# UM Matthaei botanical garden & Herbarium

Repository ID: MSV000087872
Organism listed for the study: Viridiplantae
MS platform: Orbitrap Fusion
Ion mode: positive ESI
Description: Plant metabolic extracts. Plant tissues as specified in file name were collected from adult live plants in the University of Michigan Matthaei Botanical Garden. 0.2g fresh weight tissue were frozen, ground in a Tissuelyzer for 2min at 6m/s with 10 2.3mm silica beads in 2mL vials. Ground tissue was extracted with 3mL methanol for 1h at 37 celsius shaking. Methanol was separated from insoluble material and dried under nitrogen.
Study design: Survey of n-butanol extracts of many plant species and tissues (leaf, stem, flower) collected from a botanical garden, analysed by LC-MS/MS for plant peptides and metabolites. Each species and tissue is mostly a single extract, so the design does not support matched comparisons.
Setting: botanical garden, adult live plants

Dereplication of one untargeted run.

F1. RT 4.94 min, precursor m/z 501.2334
tall (over 20%) at m/z 177.1275 [C12H17O+]	235.1694 [C15H23O2+].
medium (5 to 20%) at m/z 97.0289 [C5H5O2+]	127.0391 [C6H7O3+]	145.0499 [C6H9O4+]	217.1589 [C15H21O+]	253.1800 [C15H25O3+].
short (up to 5%) at m/z 85.0291 [C4H5O2+]	207.1744 [C14H23O+]	501.2279 [C24H37O11+ (precursor)].
Assignment: The ion is C24H37O11+.

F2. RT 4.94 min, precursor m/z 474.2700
tall (over 20%) at m/z 199.1483 [C15H19+]	217.1589 [C15H21O+].
medium (5 to 20%) at m/z 119.0859 [C9H11+]	121.0652 [C8H9O+]	129.0702 [C10H9+]	143.0857 [C11H11+]	157.1014 [C12H13+]	159.1170 [C12H15+]	164.0707 [C9H10NO2+]	177.0548 [C10H9O3+]	191.0703 [C11H11O3+]	323.0920	341.1020.
short (up to 5%) at m/z 85.0289 [C4H5O2+]	189.1639 [C14H21+].
Assignment: Ion C23H40NO9+, likely [M+NH4]+ of C23H36O9; structure open. Likely class: Prenol lipids.

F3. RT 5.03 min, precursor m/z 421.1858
tall (over 20%) at m/z 133.1013 [C10H13+]	137.0962 [C9H13O+]	191.1432 [C13H19O+].
medium (5 to 20%) at m/z 107.0860 [C8H11+]	127.0392 [C6H7O3+]	135.0806 [C9H11O+]	149.1327 [C11H17+]	173.1327 [C13H17+]	213.0394 [C9H9O6+].
short (up to 5%) at m/z 109.0288 [C6H5O2+]	121.1015 [C9H13+].
Assignment: The ion is C22H29O8+.

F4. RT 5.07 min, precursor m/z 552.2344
tall (over 20%) at m/z 355.1290 [C19H19N2O5+]	367.1291 [C20H19N2O5+]	520.2084 [C28H30N3O7+ (CH4O lost)].
medium (5 to 20%) at m/z 166.0863 [C9H12NO2+]	339.1341 [C19H19N2O4+]	354.1212	488.1822 [C27H26N3O6+ (C2H8O2 lost)]	492.2137 [C27H30N3O6+ (C2H4O2 lost)]	552.2347 [C29H34N3O8+ (precursor)].
short (up to 5%) at m/z 335.1023 [C19H15N2O4+].
Assignment: Ion C29H34N3O8+, likely [M+H]+ of C29H33N3O8; structure open. Likely class: Tetrapyrroles and derivatives.

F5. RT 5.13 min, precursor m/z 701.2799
tall (over 20%) at m/z 486.2007 [C26H29N3NaO5+]	669.2534 [C34H38N4NaO9+ (CH4O lost)]	701.2792 [C35H42N4NaO10+ (precursor)].
medium (5 to 20%) at m/z 321.1212	345.1422	468.1906	472.1851 [C25H27N3NaO5+]	512.1788 [C27H27N3NaO6+]	513.1880	544.2048 [C28H31N3NaO7+]	625.2639.
Assignment: Ion C35H42N4NaO10+, likely [M+Na]+ of C35H42N4O10; structure open. Likely class: Tetrapyrroles and derivatives.
Ranked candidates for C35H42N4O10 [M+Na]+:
Hv-NCC-1, COC(=O)C1C(=O)c2c([nH]c(Cc3[nH]c(C=O)c(C)c3CCO)c2C)C1c1[nH]c(CC2NC(=O)C(C(O)CO)=C2C)c(C)c1CCC(=O)O: 0.40
none of these: 0.60

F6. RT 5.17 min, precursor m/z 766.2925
tall (over 20%) at m/z 165.0548 [C9H9O3+]	180.0780 [C10H12O3+•]	195.0654 [C10H11O4+]	313.1062 [C18H17O5+]	343.1177 [C19H19O6+]	344.1252 [C19H20O6+•]	355.1179 [C20H19O6+]	356.1255 [C20H20O6+•]	373.1286 [C20H21O7+].
medium (5 to 20%) at m/z 70.0662	72.0818	86.0970	137.0603 [C8H9O2+]	175.0762 [C11H11O2+]	177.0550 [C10H9O3+]	181.0855 [C10H13O3+]	193.0507 [C10H9O4+]	298.0837 [C17H14O5+•]	301.1085 [C17H17O5+]	312.1014 [C21H14NO2+]	324.1001	331.1183 [C18H19O6+]	342.1120 [C22H16NO3+]	357.1341 [C20H21O6+]	371.1156 [C23H17NO4+•]	374.1355 [C20H22O7+•]	387.1461 [C21H23O7+]	539.1937 [C29H31O10+].
Assignment: Ion C36H48NO17+, likely [M+NH4]+ of C36H44O17; structure open.

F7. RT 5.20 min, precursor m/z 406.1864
tall (over 20%) at m/z 121.0651 [C8H9O+]	181.0861 [C10H13O3+]	197.0812 [C10H13O4+]	198.0888 [C10H14O4+•]	208.0971 [C11H14NO3+]	406.1865 [C21H28NO7+ (precursor)].
medium (5 to 20%) at m/z 70.0658 [C4H8N+]	84.0813 [C5H10N+]	102.0918 [C5H12NO+]	120.0574 [C8H8O+•]	123.1174 [C9H15+]	135.0802 [C9H11O+]	138.0912 [C8H12NO+]	149.0600 [C9H9O2+]	155.0698 [C8H11O3+]	164.0708 [C9H10NO2+]	167.0703 [C9H11O3+]	183.0654 [C9H11O4+]	193.0862 [C11H13O3+]	202.1079 [C9H16NO4+].
short (up to 5%) at m/z 81.0706 [C6H9+]	193.1381	207.1019 [C12H15O3+]	362.1591 [C19H24NO6+ (C2H4O lost)]	388.1793.
Assignment: The ion is C21H28NO7+.

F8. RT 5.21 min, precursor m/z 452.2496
tall (over 20%) at m/z 73.0291 [C3H5O2+]	81.0706 [C6H9+]	85.0290 [C4H5O2+]	97.0289 [C5H5O2+]	115.0394 [C5H7O3+]	127.0392 [C6H7O3+]	133.0497 [C5H9O4+]	145.0497 [C6H9O4+]	163.0603 [C6H11O5+].
medium (5 to 20%) at m/z 57.0343 [C3H5O+]	61.0293 [C2H5O2+]	67.0550 [C5H7+]	69.0343 [C4H5O+]	71.0499 [C4H7O+]	91.0395 [C3H7O3+]	109.0287 [C6H5O2+]	123.1171 [C9H15+]	141.1275 [C9H17O+]	150.0762 [C5H12NO4+]	151.1120 [C10H15O+]	219.1379 [C14H19O2+]	223.0605 [C11H11O5+]	241.0704 [C11H13O6+]	259.0818.
short (up to 5%) at m/z 99.0445 [C5H7O2+]	103.0396 [C4H7O3+]	193.0494 [C10H9O4+]	217.0709 [C9H13O6+].
Assignment: Ion C20H38NO10+, likely [M+NH4]+ of C20H34O10; structure open.

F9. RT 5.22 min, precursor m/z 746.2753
tall (over 20%) at m/z 121.0651 [C8H9O+]	201.0548	272.1284	323.0916	325.1070	354.1339	364.1183	460.1758	462.1917	488.1706.
medium (5 to 20%) at m/z 70.0660 [C4H8N+]	72.0815 [C4H10N+]	84.0814 [C5H10N+]	86.0969 [C5H12N+]	129.1024 [C6H13N2O+]	137.0602 [C8H9O2+]	175.0757 [C11H11O2+]	256.0638 [C11H14NO4S+]	265.0868	291.0658	297.1124	299.1277	338.1396.
short (up to 5%) at m/z 136.0756 [C8H10NO+]	164.0707 [C9H10NO2+]	244.0609.
Assignment: Ion C39H44N3O10S+, likely [M+H]+ of C39H43N3O10S; structure open.
Ranked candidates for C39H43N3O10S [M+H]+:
COc1cc(C(SCC(N)C(=O)O)C2C(=O)N(CCc3ccc(O)cc3)C(c3ccc(O)c(OC)c3)C2C(=O)NCCc2ccc(O)cc2)ccc1O (in silico): 0.07
COc1cc(C=C(C(=O)NCCc2ccc(O)cc2)C(C(=O)NCCc2ccc(O)cc2)C(SCC(N)C(=O)O)c2ccc(O)c(OC)c2)ccc1O (in silico): 0.05
none of these: 0.88

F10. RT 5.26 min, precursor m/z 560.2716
tall (over 20%) at m/z 85.0290 [C4H5O2+]	105.0187 [C3H5O4+]	127.0392 [C6H7O3+]	145.0497 [C6H9O4+]	199.1483 [C15H19+]	217.1587 [C15H21O+].
medium (5 to 20%) at m/z 69.0342 [C4H5O+]	87.0081 [C3H3O3+]	97.0289 [C5H5O2+]	99.0448 [C5H7O2+]	109.0287 [C6H5O2+]	119.0859 [C9H11+]	129.0701 [C10H9+]	143.0858 [C11H11+]	157.1013 [C12H13+]	159.0289 [C6H7O5+]	159.1173 [C12H15+]	171.1170 [C13H15+]	201.1642 [C15H21+]	211.1479 [C16H19+]	215.1436 [C15H19O+]	223.1483 [C17H19+]	231.0501 [C9H11O7+]	241.1579	307.1694 [C21H23O2+]	429.1899 [C24H29O7+]	447.2029 [C24H31O8+]	498.3120.
Assignment: Ion C26H42NO12+, likely [M+NH4]+ of C26H38O12; structure open.

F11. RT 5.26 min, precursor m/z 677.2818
tall (over 20%) at m/z 86.0971 [C5H12N+]	204.0659 [C11H10NO3+]	285.1236 [C16H17N2O3+]	303.1340 [C16H19N2O4+]	325.1181 [C18H17N2O4+]	462.1654 [C25H24N3O6+]	474.1665 [C26H24N3O6+]	585.2378	627.2454 [C34H35N4O8+ (CH6O2 lost)].
medium (5 to 20%) at m/z 70.0659 [C4H8N+]	72.0816 [C4H10N+]	120.0810 [C8H10N+]	129.1023 [C6H13N2O+]	136.0759 [C8H10NO+]	138.0917 [C8H12NO+]	166.0865 [C9H12NO2+]	273.1236 [C15H17N2O3+]	287.1028 [C15H15N2O4+]	299.1396 [C17H19N2O3+]	327.1354 [C18H19N2O4+]	343.1292 [C18H19N2O5+]	357.1452 [C19H21N2O5+]	406.1750	415.1530	476.1765	506.1950	581.2401	609.2374 [C34H33N4O7+ (CH8O3 lost)].
Assignment: Ion C35H41N4O10+, likely [M+H]+ of C35H40N4O10; structure open. Likely class: Tetrapyrroles and derivatives.

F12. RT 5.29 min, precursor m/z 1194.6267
tall (over 20%) at m/z 84.0814	85.0290 [C4H5O2+]	306.1548 [C13H24NO7+]	452.2131 [C19H34NO11+]	1048.5693 [C51H86NO21+]	1194.6284 [C57H96NO25+ (precursor)].
medium (5 to 20%) at m/z 129.0549 [C6H9O3+]	144.1020	434.2057	450.1982 [C19H32NO11+].
short (up to 5%) at m/z 121.1015 [C9H13+]	288.1457 [C13H22NO6+]	304.1403 [C13H22NO7+]	452.2732	740.4546	902.5112 [C45H76NO17+].
Assignment: The ion is C57H96NO25+. Another ion of the same compound would help confirm this.

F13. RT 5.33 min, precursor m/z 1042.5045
tall (over 20%) at m/z 81.0705 [C6H9+]	85.0290 [C4H5O2+]	95.0861 [C7H11+]	105.0704 [C8H9+]	107.0860 [C8H11+]	109.1016 [C8H13+]	111.0445 [C6H7O2+]	119.0857 [C9H11+]	121.1015 [C9H13+]	129.0550 [C6H9O3+]	133.1014 [C10H13+]	135.1170 [C10H15+]	145.1013 [C11H13+]	147.0651 [C6H11O4+]	147.1171 [C11H15+]	149.1328 [C11H17+]	151.1120 [C10H15O+]	159.1171 [C12H15+]	161.1328 [C12H17+]	173.1327 [C13H17+]	175.1482 [C13H19+]	187.1483 [C14H19+]	189.1638 [C14H21+]	201.1637 [C15H21+]	213.1638 [C16H21+]	269.2264 [C20H29+]	287.2373 [C20H31O+].
medium (5 to 20%) at m/z 127.0390 [C6H7O3+].
Assignment: Ion C47H80NO24+, likely [M+NH4]+ of C47H76O24; structure open.

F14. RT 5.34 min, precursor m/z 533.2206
tall (over 20%) at m/z 329.1573 [C14H26NaO7+]	533.2208 [C22H38NaO13+ (precursor)].
medium (5 to 20%) at m/z 245.0634 [C8H14NaO7+]	311.1465 [C14H24NaO6+].
short (up to 5%) at m/z 85.0289 [C4H5O2+]	145.0495 [C6H9O4+]	167.0313 [C6H8NaO4+]	191.1433 [C13H19O+].
Assignment: Ion C22H38NaO13+, likely [M+Na]+ of C22H38O13; structure open.

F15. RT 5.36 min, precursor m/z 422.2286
tall (over 20%) at m/z 86.0970 [C5H12N+].
medium (5 to 20%) at m/z 120.0811 [C8H10N+]	166.0865 [C9H12NO2+]	239.1391 [C12H19N2O3+]	279.1706 [C15H23N2O3+].
Assignment: Ion C21H32N3O6+, likely [M+H]+ of C21H31N3O6; structure open.
Ranked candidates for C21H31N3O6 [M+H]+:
CC(=O)NC(C(=O)NC(CC(C)C)C(=O)NC(Cc1ccccc1)C(=O)O)C(C)O (in silico): 0.21
none of these: 0.79

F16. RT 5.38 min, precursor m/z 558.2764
tall (over 20%) at m/z 85.0290 [C4H5O2+]	97.0289 [C5H5O2+]	105.0187 [C3H5O4+]	109.0288 [C6H5O2+]	127.0392 [C6H7O3+]	145.0497 [C6H9O4+]	231.0500 [C9H11O7+].
medium (5 to 20%) at m/z 69.0345 [C4H5O+]	81.0343 [C5H5O+]	87.0083 [C3H3O3+]	99.0448 [C5H7O2+]	147.0293 [C5H7O5+]	159.0294 [C6H7O5+]	213.0405 [C9H9O6+]	249.0601 [C9H13O8+].
short (up to 5%) at m/z 70.0660	86.0972	189.0396 [C7H9O6+].
Assignment: Ion C23H44NO14+, likely [M+NH4]+ of C23H40O14; structure open.

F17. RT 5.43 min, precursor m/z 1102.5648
tall (over 20%) at m/z 85.0290 [C4H5O2+]	109.1016 [C8H13+]	111.0444 [C6H7O2+]	129.0548 [C6H9O3+]	145.0497 [C6H9O4+]	147.0653 [C6H11O4+]	239.0917 [C12H15O5+]	271.2422 [C20H31+]	293.1232 [C12H21O8+]	309.1181 [C12H21O9+].
medium (5 to 20%) at m/z 81.0705 [C6H9+]	83.0498 [C5H7O+]	95.0861 [C7H11+]	107.0860 [C8H11+]	119.0859 [C9H11+]	121.1014 [C9H13+]	127.0391 [C6H7O3+]	135.1171 [C10H15+]	147.1169 [C11H15+]	149.1325 [C11H17+]	161.1328 [C12H17+]	163.0602 [C6H11O5+]	163.1482 [C12H19+]	215.1797 [C16H23+]	255.0867 [C12H15O6+]	257.1023 [C12H17O6+]	273.0970 [C12H17O7+]	275.1128 [C12H19O7+].
Assignment: The ion is C50H88NO25+. Likely class: Prenol lipids.

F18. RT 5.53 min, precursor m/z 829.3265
tall (over 20%) at m/z 675.2412 [C35H40NaO12+]	797.3004 [C40H46N4NaO12+ (CH4O lost)]	829.3251 [C41H50N4NaO13+ (precursor)].
medium (5 to 20%) at m/z 86.0973 [C5H12N+]	311.1370 [C16H20N2NaO3+]	509.1537	541.1841	616.2229	630.2399	631.2518	634.2369 [C31H37N3NaO10+]	674.2314 [C33H37N3NaO11+]	676.2469 [C33H39N3NaO11+]	753.3099 [C39H46N4NaO10+ (C2H4O3 lost)].
short (up to 5%) at m/z 542.1899.
Assignment: Ion C41H50N4NaO13+, likely [M+Na]+ of C41H50N4O13; structure open. Likely class: Tetrapyrroles and derivatives.
Ranked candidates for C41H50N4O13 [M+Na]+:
C=CC1=C(C)C(Cc2[nH]c(C3c4[nH]c(Cc5[nH]c(C=O)c(C)c5CCOC5OC(CO)C(O)C(O)C5O)c(C)c4C(=O)C3C(=O)OC)c(CCC(=O)O)c2C)NC1=O: 0.44
none of these: 0.56

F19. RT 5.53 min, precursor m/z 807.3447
tall (over 20%) at m/z 166.0863 [C9H12NO2+]	204.0656 [C11H10NO3+]	325.1185 [C18H17N2O4+]	337.1183 [C19H17N2O4+]	448.1868 [C25H26N3O5+]	449.1949	450.2021 [C25H28N3O5+]	460.1866 [C26H26N3O5+]	490.1976 [C27H28N3O6+]	613.2659	652.2510 [C33H38N3O11+]	775.3182 [C40H47N4O12+ (CH4O lost)].
medium (5 to 20%) at m/z 271.1441 [C16H19N2O2+]	285.1238 [C16H17N2O3+]	357.1443 [C19H21N2O5+]	430.1765 [C25H24N3O4+]	476.1804	477.1901	478.1971 [C26H28N3O6+]	487.1711 [C24H27N2O9+]	492.2136 [C27H30N3O6+]	522.2239 [C28H32N3O7+]	595.2556	612.2563 [C31H38N3O10+]	645.2920	653.2579 [C35H41O12+]	654.2654 [C33H40N3O11+]	684.2762 [C34H42N3O12+].
Assignment: Ion C41H51N4O13+, likely [M+H]+ of C41H50N4O13; structure open. Likely class: Tetrapyrroles and derivatives.
Ranked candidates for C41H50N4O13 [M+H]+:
C=CC1=C(C)C(Cc2[nH]c(C3c4[nH]c(Cc5[nH]c(C=O)c(C)c5CCOC5OC(CO)C(O)C(O)C5O)c(C)c4C(=O)C3C(=O)OC)c(CCC(=O)O)c2C)NC1=O: 0.48
none of these: 0.52

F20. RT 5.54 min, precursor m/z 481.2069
tall (over 20%) at m/z 233.1537 [C15H21O2+].
medium (5 to 20%) at m/z 85.0290 [C4H5O2+]	105.0187 [C3H5O4+]	109.0288 [C6H5O2+]	121.0651 [C8H9O+]	127.0392 [C6H7O3+]	145.0497 [C6H9O4+]	173.0963 [C12H13O+]	215.1429 [C15H19O+].
short (up to 5%) at m/z 131.0857 [C10H11+]	159.0291 [C6H7O5+]	159.0805 [C11H11O+]	231.0498 [C9H11O7+].
Assignment: The ion is C24H33O10+. Likely class: Prenol lipids.

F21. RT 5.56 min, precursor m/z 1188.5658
tall (over 20%) at m/z 85.0290 [C4H5O2+]	105.0187	109.0287	111.0444 [C6H7O2+]	127.0392 [C6H7O3+]	129.0548 [C6H9O3+]	145.0497 [C6H9O4+]	147.0653 [C6H11O4+]	213.0395 [C9H9O6+]	231.0500 [C9H11O7+]	237.0756	239.0914 [C12H15O5+]	249.0607 [C9H13O8+]	271.2420 [C20H31+]	293.1229 [C12H21O8+]	359.0973 [C15H19O10+].
medium (5 to 20%) at m/z 83.0497 [C5H7O+]	95.0860 [C7H11+]	107.0859 [C8H11+]	109.1015 [C8H13+]	121.1015 [C9H13+]	149.1328 [C11H17+]	161.1324 [C12H17+]	163.1485 [C12H19+]	215.1794 [C16H23+]	255.0862 [C12H15O6+]	315.1074	341.0864 [C15H17O9+].
Assignment: Level 3: related to the [M+NH4]+ ion of Capsianoside ii, C=CC(C)(CCC=C(C)CCC=C(C)CCC=C(C)COC1OC(C)C(O)C(OC2OC(COC3OC(C)C(O)C(O)C3O)C(O)C(O)C2O)C1O)OC1OC(CO)C(O)C(O)C1OC1OC(CO)C(O)C(O)C1O, with +C3H2O3 (+86.0004 Da). That gives C53H86O28 ([M+NH4]+). Treat the relationship as a lead only.

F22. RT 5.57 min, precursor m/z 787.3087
tall (over 20%) at m/z 325.1072 [C19H17O5+]	351.0865 [C20H15O6+]	462.1915 [C27H28NO6+].
medium (5 to 20%) at m/z 121.0651 [C8H9O+]	293.0807 [C18H13O4+]	307.0968 [C19H15O4+]	488.1718 [C28H26NO7+].
short (up to 5%) at m/z 138.0914 [C8H12NO+]	201.0549 [C12H9O3+].
Assignment: Ion C42H47N2O13+, likely [M+H]+ of C42H46N2O13; structure open. Likely class: 2-arylbenzofuran flavonoids.
